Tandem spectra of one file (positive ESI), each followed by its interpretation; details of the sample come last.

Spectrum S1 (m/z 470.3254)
1. 83.0489:3
2. 85.0646:4 "C5H9O+"
3. 97.0646:58 "C6H9O+"
4. 109.0645:20 "C7H9O+"
5. 113.0594:5 "C6H9O2+"
6. 161.1320:5 "C12H17+"
7. 173.1320:18 "C13H17+"
8. 251.1788:3
9. 269.1893:20 "C19H25O+"
10. 353.2464:17 "C24H33O2+"
11. 381.2776:3
12. 393.2776:6 "C27H37O2+ (loss of C2H7NO2)"
13. 411.2882:6 "C27H39O3+ (loss of C2H5NO)"
14. 429.2983:100 "C27H41O4+ (loss of C2H3N)"
15. 430.3018:17
Interpretation: Ion formula C29H44NO4+; adduct and structure open. This ion alone may not settle the call. (p = 0.91). It comes off at 6.3 min.

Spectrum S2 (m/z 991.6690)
1. 86.0962:12 "C5H12N+"
2. 104.1067:83 "C5H14NO+"
3. 124.9995:4 "C2H6O4P+"
4. 184.0728:100 "C5H15NO4P+"
5. 478.3279:10 "C24H49NO6P+"
6. 496.3383:56 "C24H51NO7P+"
7. 497.3418:6
8. 991.6703:5 "C48H101N2O14P2+ precursor"
Interpretation: Ion formula C48H101N2O14P2+; adduct and structure open. Class: Glycerophospholipids. (p = 0.98). It comes off at 6.5 min.

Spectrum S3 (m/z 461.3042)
1. 72.0443:13 "C3H6NO+"
2. 95.0853:14 "C7H11+"
3. 102.0370:15 "C4H8NS+"
4. 109.1010:14 "C8H13+"
5. 131.0633:14 "C5H11N2S+"
6. 132.0475:20 "C5H10NOS+"
7. 135.0802:20 "C9H11O+"
8. 149.0740:92 "C5H13N2OS+"
9. 183.1740:27 "C12H23O+"
10. 191.1062:49 "C12H15O2+"
11. 192.1098:41
12. 254.2110:93 "C15H28NO2+"
13. 261.1264:16 "C11H21N2O3S+"
14. 262.1798:22
15. 278.1745:41
16. 279.1778:12
17. 331.2405:100 "C17H35N2O2S+"
18. 443.2926:53 "C23H43N2O4S+ (loss of H2O)"
Interpretation: Likely formula C23H44N2O5S ([M+H]+, ion C23H45N2O5S+). (p = 0.92). It comes off at 6.7 min.
Candidates for C23H44N2O5S [M+H]+, with the chance of each: CCCCCCCCCCCC(=O)N(CCC(=O)NCCS)C(=O)C(O)C(C)(C)CO (24%); CCCCCCCCCCCC(=O)SCCNC(=O)CCNC(=O)C(O)C(C)(C)CO (in silico) (7%); other (69%)

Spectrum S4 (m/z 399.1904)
1. 69.0698:15 "C5H9+"
2. 95.0853:10 "C7H11+"
3. 107.0489:21 "C7H7O+"
4. 121.0281:100 "C7H5O2+"
5. 135.0801:9 "C9H11O+"
6. 137.1323:8 "C10H17+"
7. 165.0656:9 "C8H9N2O2+"
8. 200.0915:9 "C9H14NO4+"
9. 233.0552:17 "C11H9N2O4+"
10. 245.0552:29 "C12H9N2O4+"
11. 259.0707:32 "C13H11N2O4+"
12. 273.0865:9 "C14H13N2O4+"
13. 277.0448:10
14. 311.1018:17 "C17H15N2O4+ (loss of C5H12O)"
15. 325.1175:32 "C18H17N2O4+ (loss of C4H10O)"
16. 327.1331:32 "C18H19N2O4+ (loss of C4H8O)"
17. 380.2197:11
18. 381.1798:42 "C22H25N2O4+ (loss of H2O)"
Interpretation: Ion formula C22H27N2O5+; adduct and structure open. (p = 0.97). It comes off at 6.8 min.

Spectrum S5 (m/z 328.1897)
1. 69.0698:8 "C5H9+"
2. 178.0495:31 "C9H8NO3+"
3. 206.0444:4
4. 214.0857:3 "C13H12NO2+"
5. 218.0806:10 "C12H12NO3+"
6. 221.1531:2 "C14H21O2+"
7. 229.0728:9 "C13H11NO3+•"
8. 230.0806:18 "C13H12NO3+ (loss of C7H14)"
9. 240.1013:4 "C15H14NO2+ (loss of C5H12O)"
10. 254.1169:5 "C16H16NO2+ (loss of C4H10O)"
11. 256.1327:3 "C16H18NO2+ (loss of C4H8O)"
12. 258.1118:9 "C15H16NO3+ (loss of C5H10)"
13. 266.1167:3 "C17H16NO2+ (loss of C3H10O)"
14. 268.1326:5 "C17H18NO2+ (loss of C3H8O)"
15. 281.1404:3
16. 310.1794:37 "C20H24NO2+ (loss of H2O)"
17. 311.1826:4
18. 328.1897:100 "C20H26NO3+ precursor"
Interpretation: Ion formula C20H26NO3+; adduct and structure open. (p = 1.00). It comes off at 6.4 min.

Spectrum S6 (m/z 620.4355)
1. 57.0701:45 "C4H9+"
2. 87.0439:16 "C4H7O2+"
3. 89.0595:94 "C4H9O2+"
4. 121.0646:22 "C8H9O+"
5. 133.0857:65 "C6H13O3+"
6. 139.0387:11 "C7H7O3+"
7. 147.0801:12 "C10H11O+"
8. 165.0907:17 "C10H13O2+"
9. 177.1120:20 "C8H17O4+"
10. 207.1015:9 "C12H15O3+"
11. 233.0803:32 "C13H13O4+"
12. 233.1895:26 "C16H25O+"
13. 251.0909:100 "C13H15O5+"
14. 252.0944:26
15. 277.2156:34 "C18H29O2+"
16. 354.2055:20
17. 603.4087:16 "C32H59O10+ (loss of NH3)"
18. 620.4384:9 "C32H62NO10+ precursor"
Interpretation: Likely formula C32H58O10 ([M+NH4]+, ion C32H62NO10+). (p = 0.92). It comes off at 6.7 min.
Candidates for C32H58O10 [M+NH4]+, with the chance of each: Igepal CA, CC(C)(C)CC(C)(C)c1ccc(OCCOCCOCCOCCOCCOCCOCCOCCOCCO)cc1 (48%); CCCCCCCCc1ccc(OCCOCCOCCOCCOCCOCCOCCOCCOCCO)cc1 (10%); other (42%)

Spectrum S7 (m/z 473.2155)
1. 83.0490:5 "C5H7O+"
2. 153.0542:20 "C8H9O3+"
3. 155.0100:4
4. 155.0699:11 "C8H11O3+"
5. 167.0698:4 "C9H11O3+"
6. 189.0906:9 "C12H13O2+"
7. 207.1011:100 "C12H15O3+"
8. 208.1045:7
9. 211.0959:38 "C11H15O4+"
10. 219.1010:53 "C13H15O3+"
11. 220.1044:4
12. 237.1115:10 "C13H17O4+"
13. 255.1221:16 "C13H19O5+"
14. 287.0907:4 "C16H15O5+"
15. 371.1475:5 "C21H23O6+"
16. 429.1880:12
17. 441.1892:8 "C25H29O7+ (loss of CH4O)"
18. 473.2154:80 "C26H33O8+ precursor"
Interpretation: Ion formula C26H33O8+; adduct and structure open. (p = 0.95). It comes off at 6.2 min.

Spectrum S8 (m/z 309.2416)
1. 67.0542:44 "C5H7+"
2. 69.0698:34 "C5H9+"
3. 81.0697:67 "C6H9+"
4. 83.0853:23 "C6H11+"
5. 95.0853:97 "C7H11+"
6. 101.0596:90 "C5H9O2+"
7. 109.1010:68 "C8H13+"
8. 119.0853:49 "C9H11+"
9. 121.1009:29 "C9H13+"
10. 133.1009:44 "C10H13+"
11. 140.0340:37
12. 147.1165:23 "C11H15+"
13. 154.0495:27
14. 155.0699:31 "C8H11O3+"
15. 231.2103:100
16. 278.1746:51
17. 292.1899:26
18. 309.2417:30 "C19H33O3+ precursor"
Interpretation: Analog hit: FA 18:2 | [M+H-H2O]+ | delta +46.0055 | +CH2O2. 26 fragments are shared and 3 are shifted. Ion formula C19H33O3+. The link is tentative. It comes off at 6.7 min.

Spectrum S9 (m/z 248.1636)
1. 67.0542:8 "C5H7+"
2. 81.0697:12 "C6H9+"
3. 93.0697:9 "C7H9+"
4. 95.0853:14 "C7H11+"
5. 107.0853:11 "C8H11+"
6. 109.1009:10 "C8H13+"
7. 112.0390:11 "C5H6NO2+"
8. 121.1009:30 "C9H13+"
9. 123.1165:11 "C9H15+"
10. 126.0546:14 "C6H8NO2+"
11. 135.1165:19 "C10H15+"
12. 137.1321:8 "C10H17+"
13. 149.1322:18 "C11H17+ (loss of C4H5NO2)"
14. 178.0858:15 "C10H12NO2+ (loss of C5H10)"
15. 192.1014:47 "C11H14NO2+ (loss of C4H8)"
16. 206.1172:7 "C12H16NO2+ (loss of C3H6)"
17. 207.1010:29
18. 248.1639:100 "C15H22NO2+ precursor"
Interpretation: Likely formula C15H21NO2 ([M+H]+, ion C15H22NO2+). (p = 0.91). It comes off at 6.4 min.

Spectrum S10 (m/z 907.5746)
1. 155.0100:5 "C3H8O5P+"
2. 282.2785:8 "C18H36NO+"
3. 313.2729:100 "C19H37O3+"
4. 314.2764:9
5. 393.2389:6
6. 436.2811:21 "C21H43NO6P+"
7. 454.2916:35 "C21H45NO7P+"
8. 455.2948:3
Interpretation: Ion formula C42H89N2O14P2+; adduct and structure open. Class: Glycerophospholipids. (p = 0.99). It comes off at 6.4 min.

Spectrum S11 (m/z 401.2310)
1. 57.0701:10 "C4H9+"
2. 83.0490:29 "C5H7O+"
3. 95.0853:10 "C7H11+"
4. 109.1011:11 "C8H13+"
5. 111.0802:18 "C7H11O+"
6. 119.0854:11 "C9H11+"
7. 137.0596:18 "C8H9O2+"
8. 139.0388:100 "C7H7O3+"
9. 143.0854:21 "C11H11+"
10. 151.0751:13 "C9H11O2+"
11. 159.1167:12 "C12H15+"
12. 167.0701:20 "C9H11O3+"
13. 171.1164:10 "C13H15+"
14. 179.0699:13 "C10H11O3+"
15. 193.0856:11 "C11H13O3+"
16. 197.1321:13 "C15H17+"
17. 239.2366:11
18. 297.1479:24 "C19H21O3+"
Interpretation: Ion formula C24H33O5+; adduct and structure open. (p = 1.00). It comes off at 6.7 min.

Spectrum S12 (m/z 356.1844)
1. 69.0698:10 "C5H9+"
2. 81.0697:9 "C6H9+"
3. 95.0853:11 "C7H11+"
4. 125.0231:12 "C6H5O3+"
5. 153.0782:10
6. 204.0652:19 "C11H10NO3+"
7. 216.0651:91 "C12H10NO3+"
8. 230.0806:34 "C13H12NO3+"
9. 244.0963:13 "C14H14NO3+"
10. 246.0757:9 "C13H12NO4+"
11. 248.0549:80
12. 258.0756:27 "C14H12NO4+ (loss of C7H14)"
13. 268.0961:11 "C16H14NO3+ (loss of C5H12O)"
14. 282.1118:18 "C17H16NO3+ (loss of C4H10O)"
15. 284.1277:16 "C17H18NO3+ (loss of C4H8O)"
16. 338.1742:100 "C21H24NO3+ (loss of H2O)"
17. 339.1783:13
18. 356.1835:39 "C21H26NO4+ precursor"
Interpretation: Ion formula C21H26NO4+; adduct and structure open. (p = 1.00). It comes off at 6.3 min.

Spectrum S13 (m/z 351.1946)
1. 83.0489:18 "C5H7O+"
2. 119.0852:8 "C9H11+"
3. 133.1009:11 "C10H13+"
4. 139.0387:77 "C7H7O3+"
5. 151.0750:14 "C9H11O2+"
6. 157.1008:9 "C12H13+"
7. 159.1164:20 "C12H15+"
8. 167.0700:15 "C9H11O3+"
9. 171.1163:11 "C13H15+"
10. 172.1242:10 "C13H16+•"
11. 179.0699:19 "C10H11O3+"
12. 183.1164:8 "C14H15+"
13. 185.1320:10 "C14H17+"
14. 193.0855:9 "C11H13O3+"
15. 197.1320:40 "C15H17+"
16. 198.1394:15 "C15H18+•"
17. 257.1165:9 "C16H17O3+ (loss of C7H10)"
18. 351.1947:100 "C23H27O3+ precursor"
Interpretation: Ion formula probably C23H27O3+. (p = 0.89). It comes off at 6.5 min.

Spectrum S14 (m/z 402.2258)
1. 69.0698:39 "C5H9+"
2. 95.0854:22 "C7H11+"
3. 107.0489:31 "C7H7O+"
4. 109.1010:20 "C8H13+"
5. 111.0802:20 "C7H11O+"
6. 121.1010:18 "C9H13+"
7. 136.0755:100 "C8H10NO+"
8. 139.0388:43 "C7H7O3+"
9. 146.0809:23 "C6H12NO3+"
10. 163.1477:25 "C12H19+"
11. 181.1583:22 "C12H21O+"
12. 204.0649:18 "C11H10NO3+"
13. 231.1375:26 "C15H19O2+"
14. 249.1480:100 "C15H21O3+"
15. 328.1291:35 "C19H20O5+•"
16. 366.2068:53 "C23H28NO3+ (loss of 2 H2O)"
17. 383.1830:24
18. 384.2218:28
Interpretation: Likely formula C23H31NO5 ([M+H]+, ion C23H32NO5+). (p = 0.91). It comes off at 6.2 min.
Candidates for C23H31NO5 [M+H]+, with the chance of each: CCC=C(C)CC(C)CC(C)C(O)=C1C(=O)NC(C(O)c2ccc(O)cc2)C1=O (43%); other (57%)

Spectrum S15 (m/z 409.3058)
1. 67.0542:5 "C5H7+"
2. 69.0699:6 "C5H9+"
3. 81.0697:9 "C6H9+"
4. 83.0602:15 "C4H7N2+"
5. 84.0442:28 "C4H6NO+"
6. 95.0853:9 "C7H11+"
7. 101.0708:11 "C4H9N2O+"
8. 102.0547:4 "C4H8NO2+"
9. 109.1010:6 "C8H13+"
10. 121.1010:4 "C9H13+"
11. 129.0656:47 "C5H9N2O2+"
12. 130.0496:100 "C5H8NO3+"
13. 147.0761:42 "C5H11N2O3+"
14. 214.1069:5
15. 263.2365:8 "C18H31O+"
16. 273.0325:5
17. 299.1485:7
18. 409.3087:7 "C23H41N2O4+ precursor"
Interpretation: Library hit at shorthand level: FA 18:2 amide of glutamine | C23H40N2O4 | [M+H]+. Belongs to N-acyl amide. It comes off at 6.7 min.

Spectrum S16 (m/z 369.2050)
1. 83.0489:27 "C5H7O+"
2. 107.0489:10 "C7H7O+"
3. 119.0853:14 "C9H11+"
4. 139.0387:100 "C7H7O3+"
5. 143.0852:14 "C11H11+"
6. 151.0750:9 "C9H11O2+"
7. 157.1009:11 "C12H13+"
8. 159.1164:11 "C12H15+"
9. 167.0701:11 "C9H11O3+"
10. 171.1163:10 "C13H15+"
11. 193.0856:12 "C11H13O3+"
12. 197.1321:14 "C15H17+"
13. 216.0650:10
14. 248.0548:10
15. 297.1478:24 "C19H21O3+ (loss of C4H8O)"
16. 351.1941:12 "C23H27O3+ (loss of H2O)"
17. 352.1899:28
18. 369.2051:11 "C23H29O4+ precursor"
Interpretation: Ion formula C23H29O4+; adduct and structure open. (p = 0.99). It comes off at 6.4 min.

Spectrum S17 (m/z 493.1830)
1. 67.0542:4
2. 69.0698:5 "C5H9+"
3. 81.0697:4 "C6H9+"
4. 83.0854:4 "C6H11+"
5. 95.0854:5 "C7H11+"
6. 97.1011:3
7. 98.9840:4
8. 135.1165:3
9. 155.0101:17
10. 229.0831:51 "C12H14NaO3+"
11. 270.1094:4
12. 275.0885:100 "C13H16NaO5+"
13. 276.0917:8
14. 287.0884:72 "C14H16NaO5+"
15. 288.0915:6
16. 339.2885:29
17. 475.2810:4
18. 493.1821:46 "C26H30NaO8+ precursor"
Interpretation: Likely formula C26H30O8 ([M+Na]+, ion C26H30NaO8+). (p = 0.99). It comes off at 6.6 min.

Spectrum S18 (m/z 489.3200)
1. 67.0542:26 "C5H7+"
2. 85.0646:86 "C5H9O+"
3. 95.0490:33 "C6H7O+"
4. 105.0697:18 "C8H9+"
5. 113.0595:100 "C6H9O2+"
6. 121.0646:23 "C8H9O+"
7. 189.1634:13 "C14H21+"
8. 269.1895:58 "C19H25O+"
9. 287.2000:45 "C19H27O2+"
10. 299.2362:31 "C21H31O+"
11. 353.2469:25 "C24H33O2+"
12. 393.2775:17 "C27H37O2+ (loss of C2H8O4)"
13. 411.2884:66 "C27H39O3+ (loss of C2H6O3)"
14. 413.2676:43 "C26H37O4+ (loss of C3H8O2)"
15. 429.2986:17 "C27H41O4+ (loss of C2H4O2)"
16. 471.3093:99 "C29H43O5+ (loss of H2O)"
17. 472.3132:16
18. 489.3214:26 "C29H45O6+ precursor"
Interpretation: Ion formula C29H45O6+; adduct and structure open. Class: Steroids and steroid derivatives. (p = 0.99). It comes off at 6.3 min.

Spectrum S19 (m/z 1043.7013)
1. 86.0962:12 "C5H12N+"
2. 104.1067:78 "C5H14NO+"
3. 124.9995:4 "C2H6O4P+"
4. 184.0729:100 "C5H15NO4P+"
5. 504.3435:9 "C26H51NO6P+"
6. 522.3541:56
7. 523.3572:7
8. 1043.7003:5 "C52H105N2O14P2+ precursor"
Interpretation: Ion formula C52H105N2O14P2+; adduct and structure open. Class: Glycerophospholipids. (p = 0.99). It comes off at 6.6 min.

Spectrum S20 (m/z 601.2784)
1. 83.0490:23 "C5H7O+"
2. 139.0387:100 "C7H7O3+"
3. 167.0699:33 "C9H11O3+"
4. 183.1166:27 "C14H15+"
5. 193.0856:21 "C11H13O3+"
6. 233.0802:23 "C13H13O4+"
7. 245.1162:52 "C15H17O3+"
8. 251.0908:51 "C13H15O5+"
9. 337.1790:60 "C22H25O3+"
10. 351.1580:36 "C22H23O4+"
11. 351.1954:24 "C23H27O3+"
12. 356.1612:29 "C21H24O5+•"
13. 369.1702:21 "C22H25O5+"
14. 551.2435:22 "C35H35O6+ (loss of CH6O2)"
15. 557.2888:85 "C35H41O6+ (loss of CO2)"
16. 565.2573:26 "C36H37O6+ (loss of 2 H2O)"
17. 583.2679:74 "C36H39O7+ (loss of H2O)"
18. 601.2778:54 "C36H41O8+ precursor"
Interpretation: Ion formula probably C36H41O8+. (p = 0.59). It comes off at 6.3 min.

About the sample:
Study organism: Alternaria
Mass spectrometer: Q Exactive
Study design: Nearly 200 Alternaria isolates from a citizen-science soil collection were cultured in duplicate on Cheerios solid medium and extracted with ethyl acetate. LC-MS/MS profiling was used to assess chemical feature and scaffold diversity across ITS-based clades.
Run details: material: fungal culture extract; extract: ethyl acetate; method: C18 reverse phase, positive ESI, Q Exactive; time: 3 weeks
Data set: Chemical and Genetic Fungal Diversity
